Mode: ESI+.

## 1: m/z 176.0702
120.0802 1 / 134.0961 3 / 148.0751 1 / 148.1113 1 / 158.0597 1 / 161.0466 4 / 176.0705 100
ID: Composition C10H10NO2+; not identified further. Estimated probability 0.93. Retention 1.6 min.
Peak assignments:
- 176.0705 C10H10NO2+ (precursor)
- 161.0466 C9H7NO2+•
- 158.0597 C10H8NO+ (H2O lost)
- 148.0751 C9H10NO+ (CO lost)
- 120.0802 C8H10N+ (C2O2 lost)

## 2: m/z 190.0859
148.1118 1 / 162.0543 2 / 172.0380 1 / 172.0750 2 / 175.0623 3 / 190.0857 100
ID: Ion C11H12NO2+, likely [M+H]+ of C11H11NO2; structure open. Estimated probability 0.89. Retention 2.4 min.
Peak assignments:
- 190.0857 C11H12NO2+ (precursor)
- 175.0623 C10H9NO2+•
- 172.0750 C11H10NO+ (H2O lost)
- 162.0543 C9H8NO2+ (C2H4 lost)

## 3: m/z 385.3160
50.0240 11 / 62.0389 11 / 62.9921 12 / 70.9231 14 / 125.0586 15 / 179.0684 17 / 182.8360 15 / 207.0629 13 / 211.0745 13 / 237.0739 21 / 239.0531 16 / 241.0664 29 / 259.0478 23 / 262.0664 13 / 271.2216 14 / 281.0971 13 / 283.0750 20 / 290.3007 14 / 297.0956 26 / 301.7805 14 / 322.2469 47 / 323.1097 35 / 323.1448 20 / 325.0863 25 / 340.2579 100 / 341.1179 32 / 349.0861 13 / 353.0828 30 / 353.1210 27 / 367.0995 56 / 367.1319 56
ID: No confident match or formula. Retention 3.3 min.

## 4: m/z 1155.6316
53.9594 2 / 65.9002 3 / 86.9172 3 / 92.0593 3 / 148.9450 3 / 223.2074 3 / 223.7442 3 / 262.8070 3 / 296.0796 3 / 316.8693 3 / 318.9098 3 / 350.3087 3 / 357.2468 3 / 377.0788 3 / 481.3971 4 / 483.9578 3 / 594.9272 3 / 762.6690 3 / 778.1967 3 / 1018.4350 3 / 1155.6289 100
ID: Unknown. Retention 4.8 min.

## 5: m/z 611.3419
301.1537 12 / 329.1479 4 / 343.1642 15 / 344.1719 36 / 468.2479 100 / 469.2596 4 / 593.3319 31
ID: Ion C33H47N4O7+, likely [M+H]+ of C33H46N4O7; structure open. Estimated probability 0.93. Retention 5.5 min.
Peak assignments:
- 593.3319 C33H45N4O6+ (H2O lost)
- 468.2479 C26H34N3O5+
- 344.1719 C19H24N2O4+•
- 343.1642 C19H23N2O4+
- 329.1479 C18H21N2O4+
- 301.1537 C17H21N2O3+
Ranked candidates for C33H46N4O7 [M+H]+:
- CCC1C(C=C2NC(Cc3[nH]c(CC4NC(=O)C(C(C)O)=C4C)c(C)c3CCC(=O)O)=C(CCC(=O)O)C2C)NC(=O)C1C (0.05)
- CC=C1C(O)NC(Cc2[nH]c(C=c3[nH]c(=C(O)C4NC(=O)C(C)C4CC)c(C)c3CCC(=O)O)c(CCC(=O)O)c2C)C1C (0.05)
- not listed (0.90)

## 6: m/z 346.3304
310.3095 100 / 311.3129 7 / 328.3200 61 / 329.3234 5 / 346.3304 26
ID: Ion C20H44NO3+, likely [M+H]+ of C20H43NO3; structure open. Estimated probability 0.99. Retention 5.6 min.
Peak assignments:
- 346.3304 C20H44NO3+ (precursor)
- 328.3200 C20H42NO2+ (H2O lost)
- 310.3095 C20H40NO+ (2 H2O lost)

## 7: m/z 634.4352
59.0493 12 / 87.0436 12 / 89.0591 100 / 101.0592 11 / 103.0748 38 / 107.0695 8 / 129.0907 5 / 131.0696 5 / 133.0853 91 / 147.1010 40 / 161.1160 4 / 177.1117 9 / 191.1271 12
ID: Ion C29H64NO13+, likely [M+NH4]+ of C29H60O13; structure open. Estimated probability 0.96. Retention 5.8 min.
Peak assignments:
- 191.1271 C9H19O4+
- 177.1117 C8H17O4+
- 161.1160 C8H17O3+
- 147.1010 C7H15O3+
- 133.0853 C6H13O3+
- 131.0696 C6H11O3+
- 129.0907 C7H13O2+
- 107.0695 C4H11O3+
- 103.0748 C5H11O2+
- 101.0592 C5H9O2+
- 89.0591 C4H9O2+
- 87.0436 C4H7O2+
- 59.0493 C3H7O+

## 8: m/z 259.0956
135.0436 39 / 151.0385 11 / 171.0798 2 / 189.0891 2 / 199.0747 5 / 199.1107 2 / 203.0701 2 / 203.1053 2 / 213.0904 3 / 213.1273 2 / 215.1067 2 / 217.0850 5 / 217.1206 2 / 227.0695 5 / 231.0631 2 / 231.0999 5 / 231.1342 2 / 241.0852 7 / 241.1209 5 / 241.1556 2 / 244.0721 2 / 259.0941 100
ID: Composition C15H15O4+; not identified further. Estimated probability 1.00. Retention 5.8 min.
Peak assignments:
- 259.0941 C15H15O4+ (precursor)
- 241.0852 C15H13O3+ (H2O lost)
- 231.0999 C14H15O3+ (CO lost)
- 227.0695 C14H11O3+ (CH4O lost)
- 217.0850 C13H13O3+ (C2H2O lost)
- 215.1067 C14H15O2+ (CO2 lost)
- 213.0904 C14H13O2+ (CH2O2 lost)
- 203.1053 C13H15O2+ (C2O2 lost)
- 203.0701 C12H11O3+ (C3H4O lost)
- 199.0747 C13H11O2+ (C2H4O2 lost)
- 171.0798 C12H11O+ (C3H4O3 lost)
- 151.0385 C8H7O3+
- 135.0436 C8H7O2+

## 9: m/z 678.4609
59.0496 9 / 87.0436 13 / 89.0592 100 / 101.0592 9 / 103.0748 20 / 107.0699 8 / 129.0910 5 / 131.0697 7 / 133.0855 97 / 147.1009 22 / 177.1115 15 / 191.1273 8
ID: Ion C31H68NO14+, likely [M+NH4]+ of C31H64O14; structure open. Estimated probability 0.93. Retention 5.9 min.
Peak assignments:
- 191.1273 C9H19O4+
- 177.1115 C8H17O4+
- 147.1009 C7H15O3+
- 133.0855 C6H13O3+
- 131.0697 C6H11O3+
- 129.0910 C7H13O2+
- 107.0699 C4H11O3+
- 103.0748 C5H11O2+
- 101.0592 C5H9O2+
- 89.0592 C4H9O2+
- 87.0436 C4H7O2+
- 59.0496 C3H7O+

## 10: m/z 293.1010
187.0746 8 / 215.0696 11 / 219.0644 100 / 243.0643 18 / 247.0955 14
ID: Ion C15H17O6+, likely [M+H]+ of C15H16O6; structure open. Estimated probability 0.95. Retention 6.6 min.
Peak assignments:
- 247.0955 C14H15O4+ (CH2O2 lost)
- 243.0643 C14H11O4+ (CH6O2 lost)
- 219.0644 C12H11O4+ (C3H6O2 lost)
- 215.0696 C13H11O3+ (C2H6O3 lost)
- 187.0746 C12H11O2+
Ranked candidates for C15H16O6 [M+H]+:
- COC(=O)CCCC1=CC2=CC(=O)C(C)(O)C(=O)C2=CO1 (0.13)
- COc1cc2oc(C)cc(=O)c2c(O)c1CC(C)C(=O)O (0.03)
- not listed (0.84)

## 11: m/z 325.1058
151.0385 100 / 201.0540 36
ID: Composition C19H17O5+; not identified further. Estimated probability 1.00. Retention 6.8 min.
Peak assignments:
- 201.0540 C12H9O3+
- 151.0385 C8H7O3+

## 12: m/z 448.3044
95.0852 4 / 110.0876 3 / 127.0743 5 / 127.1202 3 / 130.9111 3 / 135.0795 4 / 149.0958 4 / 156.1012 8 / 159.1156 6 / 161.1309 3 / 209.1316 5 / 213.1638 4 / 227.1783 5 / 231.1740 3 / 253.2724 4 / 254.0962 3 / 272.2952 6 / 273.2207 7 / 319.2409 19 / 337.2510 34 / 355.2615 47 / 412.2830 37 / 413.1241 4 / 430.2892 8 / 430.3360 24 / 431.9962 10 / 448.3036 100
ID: Composition C26H42NO5+; not identified further. Estimated probability 0.99. Retention 6.8 min.
Peak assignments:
- 448.3036 C26H42NO5+ (precursor)
- 412.2830 C26H38NO3+ (2 H2O lost)
- 355.2615 C24H35O2+ (C2H7NO3 lost)
- 337.2510 C24H33O+
- 319.2409 C24H31+
- 273.2207 C19H29O+
- 231.1740 C16H23O+
- 227.1783 C17H23+
- 213.1638 C16H21+
- 209.1316 C16H17+
- 161.1309 C12H17+
- 159.1156 C12H15+
- 156.1012 C8H14NO2+
- 149.0958 C10H13O+
- 135.0795 C9H11O+
- 127.0743 C7H11O2+
- 95.0852 C7H11+
Ranked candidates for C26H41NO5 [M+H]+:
- CC(CCC(=O)NCC(=O)O)C1CCC2C3CCC4CC(=O)CCC4(C)C3CC(O)C12C (in silico) (0.07)
- 7-oxo-glycolithocholate, CC(CCC(=O)NCC(=O)O)C1CCC2C3C(=O)CC4CC(O)CCC4(C)C3CCC12C (0.05)
- not listed (0.88)

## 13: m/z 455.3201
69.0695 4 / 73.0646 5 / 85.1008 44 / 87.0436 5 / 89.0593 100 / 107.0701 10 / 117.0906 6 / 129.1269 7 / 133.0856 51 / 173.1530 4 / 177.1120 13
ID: Ion C22H47O9+, likely [M+H]+ of C22H46O9; structure open. Estimated probability 0.97. Retention 7.4 min.
Peak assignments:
- 177.1120 C8H17O4+
- 173.1530 C10H21O2+
- 133.0856 C6H13O3+
- 129.1269 C8H17O+
- 117.0906 C6H13O2+
- 107.0701 C4H11O3+
- 89.0593 C4H9O2+
- 87.0436 C4H7O2+
- 85.1008 C6H13+
- 73.0646 C4H9O+
- 69.0695 C5H9+
Ranked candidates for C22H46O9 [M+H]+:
- CCCCCCOCCOCCOCCOCCOCCOCCOCCOCCO (0.16)
- CCC(C)CCOCCOCCOCCOCCOCCOCCOCCOCCO (0.04)
- not listed (0.80)

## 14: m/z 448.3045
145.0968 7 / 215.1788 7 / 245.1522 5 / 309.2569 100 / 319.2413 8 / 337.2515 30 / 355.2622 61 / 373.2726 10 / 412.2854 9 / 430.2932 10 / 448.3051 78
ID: Composition C26H42NO5+; not identified further. Estimated probability 1.00. Retention 7.4 min.
Peak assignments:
- 448.3051 C26H42NO5+ (precursor)
- 430.2932 C26H40NO4+ (H2O lost)
- 373.2726 C24H37O3+ (C2H5NO2 lost)
- 355.2622 C24H35O2+ (C2H7NO3 lost)
- 337.2515 C24H33O+
- 319.2413 C24H31+
- 309.2569 C23H33+
- 245.1522 C16H21O2+
- 215.1788 C16H23+

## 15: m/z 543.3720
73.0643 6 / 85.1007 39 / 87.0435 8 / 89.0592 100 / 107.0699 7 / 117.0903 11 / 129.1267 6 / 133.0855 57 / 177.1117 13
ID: Composition C26H55O11+; not identified further. Estimated probability 0.99. Retention 7.5 min.
Peak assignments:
- 177.1117 C8H17O4+
- 133.0855 C6H13O3+
- 129.1267 C8H17O+
- 117.0903 C6H13O2+
- 107.0699 C4H11O3+
- 89.0592 C4H9O2+
- 87.0435 C4H7O2+
- 85.1007 C6H13+
- 73.0643 C4H9O+

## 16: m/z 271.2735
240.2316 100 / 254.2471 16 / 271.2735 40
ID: Ion C16H35N2O+, likely [M+H]+ of C16H34N2O; structure open. Estimated probability 0.99. Retention 8.1 min.
Peak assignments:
- 271.2735 C16H35N2O+ (precursor)
- 254.2471 C16H32NO+ (NH3 lost)
- 240.2316 C15H30NO+ (CH5N lost)
Ranked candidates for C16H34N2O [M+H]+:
- N-[3-(methylamino)propyl]dodecanamide, CCCCCCCCCCCC(=O)NCCCNC (0.52)
- not listed (0.48)

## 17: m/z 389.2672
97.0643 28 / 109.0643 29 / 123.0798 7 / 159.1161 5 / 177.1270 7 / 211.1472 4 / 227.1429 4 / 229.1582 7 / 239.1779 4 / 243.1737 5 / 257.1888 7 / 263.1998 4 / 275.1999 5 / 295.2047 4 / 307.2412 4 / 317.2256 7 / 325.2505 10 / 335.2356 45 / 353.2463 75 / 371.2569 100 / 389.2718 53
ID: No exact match. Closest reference: Deoxycholic acid, CC(CCC(=O)O)C1CCC2C3CCC4CC(O)CCC4(C)C3CC(O)C12C ([M+H-H2O]+ 375.2894), shifted by +13.9793 (+O -H2). Ion formula C24H37O4+. The formula is firmer than the structure. Retention 8.2 min.
Peak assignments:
- 389.2718 C24H37O4+ (precursor)
- 371.2569 C24H35O3+ (H2O lost)
- 353.2463 C24H33O2+ (2 H2O lost)
- 335.2356 C24H31O+ (3 H2O lost)
- 325.2505 C23H33O+ (CH2O2 + H2O lost)
- 275.1999 C18H27O2+
- 257.1888 C18H25O+
- 243.1737 C17H23O+
- 229.1582 C16H21O+
- 211.1472 C16H19+
- 177.1270 C12H17O+
- 159.1161 C12H15+
- 123.0798 C8H11O+
- 109.0643 C7H9O+
- 97.0643 C6H9O+

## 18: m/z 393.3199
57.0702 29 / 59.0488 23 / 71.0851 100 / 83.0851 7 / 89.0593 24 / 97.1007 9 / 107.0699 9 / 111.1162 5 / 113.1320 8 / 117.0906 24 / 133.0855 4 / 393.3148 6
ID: Ion C21H45O6+, likely [M+H]+ of C21H44O6; structure open. Estimated probability 0.76. Retention 9.8 min.
Peak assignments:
- 117.0906 C6H13O2+
- 113.1320 C8H17+
- 111.1162 C8H15+
- 107.0699 C4H11O3+
- 97.1007 C7H13+
- 83.0851 C6H11+
- 71.0851 C5H11+
- 59.0488 C3H7O+
- 57.0702 C4H9+

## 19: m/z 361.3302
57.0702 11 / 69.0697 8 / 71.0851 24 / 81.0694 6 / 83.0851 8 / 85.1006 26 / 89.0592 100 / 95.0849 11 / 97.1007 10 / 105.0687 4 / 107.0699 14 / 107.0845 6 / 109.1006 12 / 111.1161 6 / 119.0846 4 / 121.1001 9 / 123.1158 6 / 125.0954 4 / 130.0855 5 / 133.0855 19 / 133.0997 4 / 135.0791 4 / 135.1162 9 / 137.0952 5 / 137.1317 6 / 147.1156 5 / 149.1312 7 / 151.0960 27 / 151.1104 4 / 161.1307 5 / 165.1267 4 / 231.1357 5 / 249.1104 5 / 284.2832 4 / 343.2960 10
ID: Composition C21H45O4+; not identified further. Possibly formed in the source. Estimated probability 0.99. Retention 11.0 min.
Peak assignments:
- 165.1267 C11H17O+
- 151.1104 C10H15O+
- 151.0960 C6H15O4+
- 149.1312 C11H17+
- 147.1156 C11H15+
- 137.1317 C10H17+
- 137.0952 C9H13O+
- 135.1162 C10H15+
- 133.0997 C10H13+
- 125.0954 C8H13O+
- 123.1158 C9H15+
- 121.1001 C9H13+
- 119.0846 C9H11+
- 111.1161 C8H15+
- 109.1006 C8H13+
- 107.0845 C8H11+
- 107.0699 C4H11O3+
- 105.0687 C8H9+
- 97.1007 C7H13+
- 95.0849 C7H11+
- 85.1006 C6H13+
- 83.0851 C6H11+
- 81.0694 C6H9+
- 71.0851 C5H11+
- 69.0697 C5H9+
- 57.0702 C4H9+

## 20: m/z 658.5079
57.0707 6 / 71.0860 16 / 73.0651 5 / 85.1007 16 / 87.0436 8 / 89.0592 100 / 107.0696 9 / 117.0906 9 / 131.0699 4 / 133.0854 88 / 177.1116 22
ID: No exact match. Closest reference: Polidocanol, CCCCCCCCCCCCOCCOCCOCCOCCOCCOCCOCCOCCOCCO ([M+NH4]+ 600.4681), shifted by +58.0419 (+C3H6O). Ion C33H72NO11+, neutral C33H68O11. The link is tentative. Retention 11.5 min.
Peak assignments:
- 177.1116 C8H17O4+
- 133.0854 C6H13O3+
- 131.0699 C6H11O3+
- 117.0906 C6H13O2+
- 107.0696 C4H11O3+
- 89.0592 C4H9O2+
- 87.0436 C4H7O2+
- 85.1007 C6H13+
- 73.0651 C4H9O+
- 71.0860 C5H11+

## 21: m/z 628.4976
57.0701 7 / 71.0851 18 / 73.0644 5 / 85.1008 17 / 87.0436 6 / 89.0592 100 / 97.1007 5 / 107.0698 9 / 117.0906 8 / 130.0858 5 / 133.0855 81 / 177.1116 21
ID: Composition C32H70NO10+; not identified further. Estimated probability 0.99. Retention 11.9 min.
Peak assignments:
- 177.1116 C8H17O4+
- 133.0855 C6H13O3+
- 117.0906 C6H13O2+
- 107.0698 C4H11O3+
- 97.1007 C7H13+
- 89.0592 C4H9O2+
- 87.0436 C4H7O2+
- 85.1008 C6H13+
- 73.0644 C4H9O+
- 71.0851 C5H11+
- 57.0701 C4H9+

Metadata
Source given for the study: environmental samples
MS platform: LTQ Orbitrap Elite
Study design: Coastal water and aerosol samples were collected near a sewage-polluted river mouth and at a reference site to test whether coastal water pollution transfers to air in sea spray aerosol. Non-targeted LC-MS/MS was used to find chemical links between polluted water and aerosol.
Sample metadata: material: sea spray aerosol on filter
Study: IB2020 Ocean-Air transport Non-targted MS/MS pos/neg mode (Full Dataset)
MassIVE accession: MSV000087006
